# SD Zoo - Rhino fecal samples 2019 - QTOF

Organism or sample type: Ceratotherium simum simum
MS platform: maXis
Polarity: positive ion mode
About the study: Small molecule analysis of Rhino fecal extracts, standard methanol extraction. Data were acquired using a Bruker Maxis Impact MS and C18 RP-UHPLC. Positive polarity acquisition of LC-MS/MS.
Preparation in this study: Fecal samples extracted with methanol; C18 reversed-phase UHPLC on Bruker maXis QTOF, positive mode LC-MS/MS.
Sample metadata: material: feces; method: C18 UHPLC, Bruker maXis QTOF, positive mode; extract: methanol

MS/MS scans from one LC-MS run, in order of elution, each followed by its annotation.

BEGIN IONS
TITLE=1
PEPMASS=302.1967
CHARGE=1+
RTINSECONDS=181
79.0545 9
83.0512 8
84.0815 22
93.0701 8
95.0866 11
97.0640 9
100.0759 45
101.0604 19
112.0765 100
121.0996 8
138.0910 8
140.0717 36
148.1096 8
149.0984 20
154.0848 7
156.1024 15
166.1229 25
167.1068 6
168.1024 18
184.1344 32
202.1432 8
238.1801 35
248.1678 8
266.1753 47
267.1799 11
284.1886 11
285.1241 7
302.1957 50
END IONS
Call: The ion is C15H28NO5+. (p = 0.92).
Peak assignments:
79.0545: C6H7+
84.0815: C5H10N+
93.0701: C7H9+
95.0866: C7H11+
97.0640: C6H9O+
100.0759: C5H10NO+
101.0604: C5H9O2+
112.0765: C6H10NO+
138.0910: C8H12NO+
140.0717: C7H10NO2+
149.0984: C10H13O+
156.1024: C8H14NO2+
166.1229: C10H16NO+
167.1068: C10H15O2+
168.1024: C9H14NO2+
184.1344: C10H18NO2+
202.1432: C10H20NO3+
238.1801: C14H24NO2+
248.1678: C15H22NO2+
266.1753: C15H24NO3+
284.1886: C15H26NO4+
302.1957: precursor

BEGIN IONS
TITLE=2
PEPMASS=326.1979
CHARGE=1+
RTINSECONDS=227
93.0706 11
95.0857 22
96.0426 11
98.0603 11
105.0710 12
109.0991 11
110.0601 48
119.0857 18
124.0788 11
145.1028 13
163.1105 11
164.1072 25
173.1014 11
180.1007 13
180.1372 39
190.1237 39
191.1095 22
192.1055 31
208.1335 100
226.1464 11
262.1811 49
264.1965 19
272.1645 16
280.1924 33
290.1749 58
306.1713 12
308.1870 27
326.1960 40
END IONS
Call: The ion is C17H28NO5+. (p = 0.99).
Peak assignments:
93.0706: C7H9+
95.0857: C7H11+
98.0603: C5H8NO+
105.0710: C8H9+
110.0601: C6H8NO+
119.0857: C9H11+
145.1028: C11H13+
164.1072: C10H14NO+
190.1237: C12H16NO+
191.1095: C12H15O2+
208.1335: C12H18NO2+
226.1464: C12H20NO3+
262.1811: C16H24NO2+
264.1965: C16H26NO2+
272.1645: C17H22NO2+
280.1924: C16H26NO3+
290.1749: C17H24NO3+
308.1870: C17H26NO4+
326.1960: precursor

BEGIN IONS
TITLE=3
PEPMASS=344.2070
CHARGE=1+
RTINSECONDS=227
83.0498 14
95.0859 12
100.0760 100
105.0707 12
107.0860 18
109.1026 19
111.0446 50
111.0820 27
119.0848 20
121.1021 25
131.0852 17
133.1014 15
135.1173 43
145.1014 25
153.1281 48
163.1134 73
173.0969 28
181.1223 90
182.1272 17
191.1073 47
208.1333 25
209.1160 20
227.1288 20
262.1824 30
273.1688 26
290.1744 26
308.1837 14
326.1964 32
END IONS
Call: The ion is C17H30NO6+. (p = 0.97).
Peak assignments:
83.0498: C5H7O+
95.0859: C7H11+
100.0760: C5H10NO+
105.0707: C8H9+
107.0860: C8H11+
109.1026: C8H13+
111.0446: C6H7O2+
111.0820: C7H11O+
119.0848: C9H11+
121.1021: C9H13+
131.0852: C10H11+
133.1014: C10H13+
135.1173: C10H15+
145.1014: C11H13+
153.1281: C10H17O+
163.1134: C11H15O+
173.0969: C12H13O+
181.1223: C11H17O2+
208.1333: C12H18NO2+
227.1288: C12H19O4+
262.1824: C16H24NO2+
273.1688: C14H25O5+
326.1964: C17H28NO5+

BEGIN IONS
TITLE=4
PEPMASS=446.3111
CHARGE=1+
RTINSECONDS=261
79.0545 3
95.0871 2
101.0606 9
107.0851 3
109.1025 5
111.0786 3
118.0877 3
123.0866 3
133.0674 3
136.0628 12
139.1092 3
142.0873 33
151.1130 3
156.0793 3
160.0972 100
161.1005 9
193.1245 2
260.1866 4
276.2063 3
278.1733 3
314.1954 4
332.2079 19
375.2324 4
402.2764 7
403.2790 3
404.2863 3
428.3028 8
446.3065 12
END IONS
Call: The ion is C23H44NO7+. This ion alone may not settle the call. (p = 0.91).
Peak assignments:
101.0606: C5H9O2+
109.1025: C8H13+
136.0628: C4H10NO4+
142.0873: C7H12NO2+
160.0972: C7H14NO3+
260.1866: C13H26NO4+
314.1954: C16H28NO5+
332.2079: C16H30NO6+
428.3028: C23H42NO6+

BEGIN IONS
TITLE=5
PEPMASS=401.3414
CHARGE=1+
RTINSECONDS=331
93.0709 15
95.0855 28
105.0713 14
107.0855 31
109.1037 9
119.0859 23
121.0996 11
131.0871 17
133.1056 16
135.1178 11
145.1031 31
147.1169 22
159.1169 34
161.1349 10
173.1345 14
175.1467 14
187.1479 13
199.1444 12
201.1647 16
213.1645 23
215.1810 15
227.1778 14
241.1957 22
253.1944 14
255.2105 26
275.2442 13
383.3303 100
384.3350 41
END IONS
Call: The ion is C27H45O2+. Class: Steroids and steroid derivatives. (p = 1.00).
Structure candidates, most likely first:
5beta-cholestane-3alpha,7alpha,12alpha,26-tetrol, CC(CO)CCCC(C)C1CCC2C3C(O)CC4CC(O)CCC4(C)C3CC(O)C12C as [M+H-2H2O]+: 0.10
CC(CO)CCCC(C)C1CC(O)C2=C3CCC4CC(O)CCC4(C)C3CCC21C as [M+H-H2O]+: 0.04
none of these: 0.86
Peak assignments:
93.0709: C7H9+
95.0855: C7H11+
105.0713: C8H9+
107.0855: C8H11+
119.0859: C9H11+
131.0871: C10H11+
135.1178: C10H15+
145.1031: C11H13+
147.1169: C11H15+
159.1169: C12H15+
161.1349: C12H17+
173.1345: C13H17+
187.1479: C14H19+
201.1647: C15H21+
213.1645: C16H21+
215.1810: C16H23+
241.1957: C18H25+
255.2105: C19H27+
383.3303: C27H43O+

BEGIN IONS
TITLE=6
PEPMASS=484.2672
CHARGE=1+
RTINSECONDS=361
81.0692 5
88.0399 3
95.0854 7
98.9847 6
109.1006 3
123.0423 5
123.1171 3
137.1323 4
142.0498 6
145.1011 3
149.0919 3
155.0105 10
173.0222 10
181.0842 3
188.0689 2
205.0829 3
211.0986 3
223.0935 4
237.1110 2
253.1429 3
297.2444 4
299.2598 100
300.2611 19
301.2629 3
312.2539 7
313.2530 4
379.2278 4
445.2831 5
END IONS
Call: The ion is C21H43NO9P+. (p = 1.00).
Peak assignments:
81.0692: C6H9+
95.0854: C7H11+
98.9847: H4O4P+
137.1323: C10H17+
142.0498: C6H8NO3+
155.0105: C3H8O5P+
173.0222: C3H10O6P+
299.2598: C18H35O3+
312.2539: C18H34NO3+

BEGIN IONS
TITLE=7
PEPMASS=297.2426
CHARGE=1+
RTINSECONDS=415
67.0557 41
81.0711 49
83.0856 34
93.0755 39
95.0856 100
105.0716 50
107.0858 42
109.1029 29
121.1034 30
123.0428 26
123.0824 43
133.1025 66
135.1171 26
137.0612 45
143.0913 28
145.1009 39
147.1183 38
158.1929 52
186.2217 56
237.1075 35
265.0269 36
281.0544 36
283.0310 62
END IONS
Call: The ion is C18H33O3+. (p = 0.92).
Peak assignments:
67.0557: C5H7+
81.0711: C6H9+
83.0856: C6H11+
95.0856: C7H11+
105.0716: C8H9+
107.0858: C8H11+
109.1029: C8H13+
121.1034: C9H13+
123.0824: C8H11O+
133.1025: C10H13+
135.1171: C10H15+
137.0612: C8H9O2+
145.1009: C11H13+
147.1183: C11H15+
